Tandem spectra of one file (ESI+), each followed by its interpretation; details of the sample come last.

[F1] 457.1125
439.1016|100 "C17H20N4O8P+",
243.0880|54 "C12H11N4O2+",
359.1358|51 "C17H19N4O5+",
457.1106|27 "C17H22N4O9P+ (precursor)",
81.0338|17 "C5H5O+",
341.1258|16 "C15H22N2O5P+",
421.0901|14,
396.0960|13 "C16H19N3O7P+",
99.0442|13 "C5H7O2+",
117.0548|10 "C5H9O3+"
-> Formula C17H21N4O9P, ion [M+H]+. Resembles flavin mononucleotide (Cc1cc2nc3c(=O)[nH]c(=O)nc-3n(CC(O)C(O)C(O)COP(=O)(O)O)c2cc1C) but not peak for peak; possibly an isomer. (Nucleosides, nucleotides, and analogues > Flavin nucleotides). RT 199 s.

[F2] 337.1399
337.1389|100 "C16H21N2O6+ (precursor)",
319.1284|49 "C16H19N2O5+",
305.1133|30 "C15H17N2O5+",
320.1146|18,
319.1654|17,
277.1183|17 "C14H17N2O4+",
291.1328|14,
301.1160|11,
305.1492|11,
259.1065|10
-> Composition C16H21N2O6+; not identified further. RT 197 s.

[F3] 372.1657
337.1293|100 "C17H21O7+",
337.0925|99,
319.1183|80 "C17H19O6+",
355.1038|68,
291.1234|60 "C16H19O5+",
291.0867|57 "C15H15O6+",
355.1409|54,
273.1125|52 "C16H17O4+",
309.0983|52 "C15H17O7+",
319.0817|45
-> Ion C17H26NO8+, likely [M+NH4]+ of C17H22O8; structure open. RT 171 s.

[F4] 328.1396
293.1027|100 "C15H17O6+",
311.1146|99,
117.0548|95 "C5H9O3+",
310.1294|61 "C15H20NO6+",
328.1401|56 "C15H22NO7+ (precursor)",
247.0967|51 "C14H15O4+",
293.1390|50,
275.0921|49 "C15H15O5+",
265.1078|47 "C14H17O5+",
89.0599|46 "C4H9O2+"
-> Composition C15H22NO7+; not identified further. RT 208 s.

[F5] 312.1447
312.1450|100 "C15H22NO6+ (precursor)",
266.1391|77 "C14H20NO4+",
248.1284|22 "C14H18NO3+",
294.1342|22 "C15H20NO5+",
161.0965|18 "C11H13O+",
294.0976|18,
295.1242|18,
193.1226|17 "C12H17O2+",
220.1335|17 "C13H18NO2+",
95.0856|14 "C7H11+"
-> Ion C15H22NO6+, likely [M+H]+ of C15H21NO6; structure open. RT 195 s.
Ranked candidates for C15H21NO6 [M+H]+: 0.11 Domoic acid, CC(=CC=CC(C)C(=O)O)C1CNC(C(=O)O)C1CC(=O)O | 0.89 not listed

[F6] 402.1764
104.1071|100,
367.1022|84,
367.1399|83 "C18H23O8+",
349.1291|78 "C18H21O7+",
103.0391|63 "C4H7O3+",
321.0972|61 "C16H17O7+",
303.1231|57 "C17H19O5+",
321.1339|57 "C17H21O6+",
349.0918|56,
331.1180|49 "C18H19O6+"
-> Composition C18H28NO9+; not identified further. RT 206 s.

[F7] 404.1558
351.1076|100 "C17H19O8+",
369.1180|95 "C17H21O9+",
323.1128|68 "C16H19O7+",
305.1021|56 "C16H17O6+",
333.0971|53 "C17H17O7+",
341.1234|44 "C16H21O8+",
277.1074|39 "C15H17O5+",
259.0969|34 "C15H15O4+",
309.0974|31 "C15H17O7+",
351.1451|27
-> Ion C17H26NO10+, likely [M+NH4]+ of C17H22O10; structure open. RT 182 s.

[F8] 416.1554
381.1190|100 "C18H21O9+",
363.1078|73 "C18H19O8+",
335.1131|66 "C17H19O7+",
317.1025|47 "C17H17O6+",
399.1286|44 "C18H23O10+",
353.1244|42 "C17H21O8+",
345.0968|33 "C18H17O7+",
289.1073|32 "C16H17O5+",
363.1456|29,
317.1391|27
-> Composition C18H26NO10+; not identified further. RT 182 s.

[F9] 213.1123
93.0701|100 "C7H9+",
111.0806|23 "C7H11O+",
213.1122|19 "C11H17O4+ (precursor)",
95.0857|18 "C7H11+",
91.0544|12 "C7H7+",
119.0341|11 "C4H7O4+",
139.0755|11 "C8H11O2+",
153.0912|9 "C9H13O2+",
155.0703|8 "C8H11O3+",
109.0650|8 "C7H9O+"
-> Composition C11H17O4+; not identified further. RT 233 s.

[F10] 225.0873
207.0768|100 "C10H11N2O3+",
225.0874|64 "C10H13N2O4+ (precursor)",
161.0712|49 "C9H9N2O+",
179.0819|13 "C9H11N2O2+",
189.0662|9 "C10H9N2O2+",
133.0760|5 "C8H9N2+",
207.1116|2,
145.0763|2,
180.0892|2,
147.0555|2
-> Ion C10H13N2O4+, likely [M+H]+ of C10H12N2O4; structure open. RT 181 s.

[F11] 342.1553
307.1186|100 "C16H19O6+",
325.1305|98,
261.1126|53 "C15H17O4+",
289.1076|46 "C16H17O5+",
279.1241|42 "C15H19O5+",
117.0548|36 "C5H9O3+",
342.1574|31 "C16H24NO7+ (precursor)",
307.0820|27,
279.0871|26 "C14H15O6+",
324.1080|26
-> Composition C16H24NO7+; not identified further. RT 220 s.

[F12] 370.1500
335.1129|100 "C17H19O7+",
353.1248|87 "C17H21O8+",
335.1502|69,
289.1077|55 "C16H17O5+",
317.1392|51,
307.1185|47 "C16H19O6+",
317.1025|42 "C17H17O6+",
289.1437|39,
353.1613|35,
370.1499|30 "C17H24NO8+ (precursor)"
-> Composition C17H24NO8+; not identified further. RT 231 s.

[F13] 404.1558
369.1181|100 "C17H21O9+",
323.1127|88 "C16H19O7+",
351.1073|85 "C17H19O8+",
351.1449|59,
305.1021|51 "C16H17O6+",
341.1233|50 "C16H21O8+",
369.1558|40,
291.0865|38 "C15H15O6+",
305.1383|38,
277.1075|37 "C15H17O5+"
-> Composition C17H26NO10+; not identified further. RT 237 s.

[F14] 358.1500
323.1128|100 "C16H19O7+",
341.1237|61 "C16H21O8+",
277.1073|56 "C15H17O5+",
305.1024|55 "C16H17O6+",
295.1180|47 "C15H19O6+",
148.1123|43,
323.1494|34,
305.1388|32,
103.0755|31 "C5H11O2+",
259.0969|28 "C15H15O4+"
-> Composition C16H24NO8+; not identified further. RT 233 s.

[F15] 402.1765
367.1397|100 "C18H23O8+",
349.1288|89 "C18H21O7+",
367.1016|67,
321.1336|65 "C17H21O6+",
303.1229|56 "C17H19O5+",
321.0971|45 "C16H17O7+",
331.1179|44 "C18H19O6+",
349.0916|41,
339.1076|36 "C16H19O8+",
275.1280|33 "C16H19O4+"
-> Ion C18H28NO9+, likely [M+NH4]+ of C18H24O9; structure open. RT 230 s.

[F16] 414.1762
379.1398|100 "C19H23O8+",
361.1289|75 "C19H21O7+",
333.1339|73 "C18H21O6+",
315.1233|53 "C18H19O5+",
397.1508|50 "C19H25O9+",
379.1014|44,
351.1452|38 "C18H23O7+",
287.1281|34 "C17H19O4+",
343.1183|32 "C19H19O6+",
333.0968|32 "C17H17O7+"
-> Ion C19H28NO9+, likely [M+NH4]+ of C19H24O9; structure open. RT 234 s.

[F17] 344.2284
89.0599|100 "C4H9O2+",
133.0861|73 "C6H13O3+",
327.2018|37 "C14H31O8+",
177.1124|16 "C8H17O4+",
309.0991|5,
327.1107|3,
283.1756|3,
239.1493|3,
263.0928|3,
87.0443|3
-> heptaethylene glycol, OCCOCCOCCOCCOCCOCCOCCO or a close isomer (C14H30O8, [M+NH4]+). RT 180 s.
Ranked candidates for C14H30O8 [M+NH4]+: 0.15 heptaethylene glycol, OCCOCCOCCOCCOCCOCCOCCO | 0.85 not listed

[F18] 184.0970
152.0708|100 "C8H10NO2+",
110.0602|73 "C6H8NO+",
124.0759|58 "C7H10NO+",
184.0971|55 "C9H14NO3+ (precursor)",
96.0809|6 "C6H10N+",
166.0862|5 "C9H12NO2+",
134.0602|5 "C8H8NO+",
106.0653|4,
156.1021|3,
107.0493|3
-> Ion C9H14NO3+, likely [M+H]+ of C9H13NO3; structure open. RT 212 s.

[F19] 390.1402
355.1023|100 "C16H19O9+",
309.0973|76 "C15H17O7+",
337.1287|76,
337.0919|73 "C16H17O8+",
355.1397|59,
327.1076|59 "C15H19O8+",
319.1179|46,
291.1229|46,
309.1333|42,
291.0868|41 "C15H15O6+"
-> Ion C16H24NO10+, likely [M+NH4]+ of C16H20O10; structure open. RT 203 s.

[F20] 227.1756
100.1122|100 "C6H14N+",
227.1756|54 "C12H23N2O2+ (precursor)",
209.1652|33 "C12H21N2O+",
209.0802|5,
182.1177|4 "C10H16NO2+",
167.0704|4,
83.0858|4,
192.0656|4,
181.0853|3,
163.0760|3
-> Composition C12H23N2O2+; not identified further. RT 171 s.

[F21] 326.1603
326.1601|100 "C16H24NO6+ (precursor)",
280.1548|75 "C15H22NO4+",
88.0395|20 "C3H6NO2+",
309.1396|16,
308.1497|12 "C16H22NO5+",
308.1133|12,
95.0857|11 "C7H11+",
266.1392|10 "C14H20NO4+",
140.0708|10 "C7H10NO2+",
94.0653|9 "C6H8N+"
-> Ion C16H24NO6+, likely [M+H]+ of C16H23NO6; structure open. Likely class: Carboxylic acids and derivatives. RT 201 s.

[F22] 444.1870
409.1508|100 "C20H25O9+",
391.1400|80 "C20H23O8+",
363.1450|73 "C19H23O7+",
409.1111|72,
345.1341|72 "C19H21O6+",
363.1071|65 "C18H19O8+",
391.1010|58,
373.1287|54 "C20H21O7+",
381.1133|45,
317.1390|42 "C18H21O5+"
-> Composition C20H30NO10+; not identified further. RT 229 s.

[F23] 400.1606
365.1239|100 "C18H21O8+",
347.1129|64 "C18H19O7+",
383.1328|60,
319.1182|57 "C17H19O6+",
337.1292|46 "C17H21O7+",
301.1073|37 "C17H17O5+",
347.1499|32,
273.1125|29 "C16H17O4+",
301.1439|27,
365.1616|27
-> Ion C18H26NO9+, likely [M+NH4]+ of C18H22O9; structure open. RT 224 s.

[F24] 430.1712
377.1238|100 "C19H21O8+",
395.1349|97 "C19H23O9+",
184.0738|83 "C9H12O4+•",
349.1290|61 "C18H21O7+",
331.1183|58 "C18H19O6+",
359.1133|44 "C19H19O7+",
303.1234|42 "C17H19O5+",
187.0966|34 "C9H15O4+",
285.1126|34 "C17H17O4+",
349.0919|34 "C17H17O8+"
-> Best formula C19H24O10 as [M+NH4]+; not identified further. RT 208 s.

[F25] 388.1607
353.1237|100 "C17H21O8+",
335.1127|67 "C17H19O7+",
307.1179|66 "C16H19O6+",
289.1075|47 "C16H17O5+",
325.1287|45 "C16H21O7+",
371.1331|42,
261.1125|35 "C15H17O4+",
317.1023|31 "C17H17O6+",
335.1499|29,
247.0971|28 "C14H15O4+"
-> Composition C17H26NO9+; not identified further. Likely class: Prenol lipids. RT 219 s.

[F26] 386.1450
104.1071|100,
351.1450|88,
351.1075|84 "C17H19O8+",
333.1340|70,
305.1387|51,
323.1129|48 "C16H19O7+",
369.1182|48 "C17H21O9+",
369.1562|48,
287.1280|47,
333.0968|41 "C17H17O7+"
-> Composition C17H24NO9+; not identified further. RT 235 s.

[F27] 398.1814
363.1453|100 "C19H23O7+",
363.1080|98,
381.1211|82,
381.1573|69,
345.1342|68 "C19H21O6+",
345.0970|57,
317.1027|55 "C17H17O6+",
335.1135|55 "C17H19O7+",
398.1834|54 "C19H28NO8+ (precursor)",
317.1394|53 "C18H21O5+"
-> Ion C19H28NO8+, likely [M+NH4]+ of C19H24O8; structure open. RT 212 s.

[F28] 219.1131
160.0760|100 "C10H10NO+",
159.0920|79 "C10H11N2+",
177.1025|43 "C10H13N2O+",
219.1136|26 "C12H15N2O2+ (precursor)",
201.1027|19 "C12H13N2O+",
132.0809|5 "C9H10N+",
165.0913|2,
132.0444|2
-> Ion C12H15N2O2+, likely [M+H]+ of C12H14N2O2; structure open. Likely class: Indoles and derivatives. RT 232 s.
Ranked candidates for C12H14N2O2 [M+H]+: 0.11 N-Acetylserotonin, CC(=O)NCCc1c[nH]c2ccc(O)cc12 | 0.03 3a-acetoxyl-1,2,3,3a,8,8a-hexahydropyrrolo-[2,3-b]indol, CC(=O)OC12CCNC1Nc1ccccc12 | 0.86 not listed

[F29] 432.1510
89.0599|100 "C4H9O2+",
133.0861|69 "C6H13O3+",
104.1071|32,
184.0736|27 "C9H12O4+•",
415.2543|18,
177.1124|17 "C8H17O4+",
86.0967|7,
432.1512|7 "C18H26NO11+ (precursor)",
87.0443|6 "C4H7O2+",
379.1397|4
-> Best ion formula, uncertain: C18H26NO11+. RT 220 s.

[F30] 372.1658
337.1290|100 "C17H21O7+",
319.1180|75 "C17H19O6+",
291.1231|63 "C16H19O5+",
337.0921|58,
355.1407|55,
273.1126|42 "C16H17O4+",
355.1028|37,
291.0869|35 "C15H15O6+",
309.1341|35 "C16H21O6+",
309.0974|34 "C15H17O7+"
-> Ion C17H26NO8+, likely [M+NH4]+ of C17H22O8; structure open. RT 205 s.

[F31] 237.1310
139.0214|100 "C7H7OS+",
237.1307|57 "C14H21OS+ (precursor)",
111.1170|25 "C8H15+",
167.0528|18 "C9H11OS+",
125.0058|12 "C6H5OS+",
205.1339|12,
219.1162|4,
95.0493|3,
192.1022|2
-> Composition C14H21OS+; not identified further. RT 215 s.

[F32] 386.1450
351.1078|100 "C17H19O8+",
351.1447|80,
333.1339|75,
305.1023|63 "C16H17O6+",
369.1193|60 "C17H21O9+",
323.1130|56 "C16H19O7+",
333.0969|54 "C17H17O7+",
305.1388|48,
287.1280|43,
315.1231|36
-> Ion C17H24NO9+, likely [M+NH4]+ of C17H20O9; structure open. RT 214 s.

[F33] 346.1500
311.1129|100 "C15H19O7+",
293.1023|65 "C15H17O6+",
265.1075|62 "C14H17O5+",
329.1230|42 "C15H21O8+",
247.0968|38 "C14H15O4+",
283.1179|36 "C14H19O6+",
205.0863|25 "C12H13O3+",
293.1384|24,
251.0914|24 "C13H15O5+",
219.1022|22 "C13H15O3+"
-> Composition C15H24NO8+; not identified further. RT 194 s.

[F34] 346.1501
311.1128|100 "C15H19O7+",
265.1077|66 "C14H17O5+",
293.1024|56 "C15H17O6+",
283.1179|44 "C14H19O6+",
329.1232|44 "C15H21O8+",
247.0972|38 "C14H15O4+",
251.0919|29 "C13H15O5+",
311.1488|29,
219.1022|29 "C13H15O3+",
293.1387|27
-> Ion C15H24NO8+, likely [M+NH4]+ of C15H20O8; structure open. RT 229 s.

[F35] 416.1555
381.1184|100 "C18H21O9+",
363.1073|73 "C18H19O8+",
335.1129|62 "C17H19O7+",
317.1024|48 "C17H17O6+",
363.1449|46,
353.1234|42 "C17H21O8+",
381.1563|39,
289.1075|39 "C16H17O5+",
345.1339|36,
317.1390|36
-> Ion C18H26NO10+, likely [M+NH4]+ of C18H22O10; structure open. RT 221 s.

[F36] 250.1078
233.0813|100 "C13H13O4+",
187.0757|40 "C12H11O2+",
215.0707|38 "C13H11O3+",
145.0651|19 "C10H9O+",
250.1080|12 "C13H16NO4+ (precursor)",
232.0962|3,
159.0807|3
-> Composition C13H16NO4+; not identified further. RT 191 s.

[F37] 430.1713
377.1238|100 "C19H21O8+",
395.1349|98 "C19H23O9+",
349.1294|73 "C18H21O7+",
395.0965|69,
331.1184|62 "C18H19O6+",
349.0919|58 "C17H17O8+",
359.1135|51 "C19H19O7+",
377.0857|47,
367.0998|44,
303.1233|37 "C17H19O5+"
-> Ion C19H28NO10+, likely [M+NH4]+ of C19H24O10; structure open. RT 177 s.

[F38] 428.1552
393.1188|100 "C19H21O9+",
375.1079|66 "C19H19O8+",
347.1135|54 "C18H19O7+",
411.1266|54,
375.1456|45,
365.1240|41 "C18H21O8+",
393.1572|39,
329.1019|39 "C18H17O6+",
301.1075|34 "C17H17O5+",
329.1390|33
-> Composition C19H26NO10+; not identified further. RT 196 s.

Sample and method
Source given for the study: Ocean Environmental Samples
MS platform: Q Exactive
Method: Q Exactive
Data set: 220420 EcoHABMBARI0421 EnvMetabOrbi
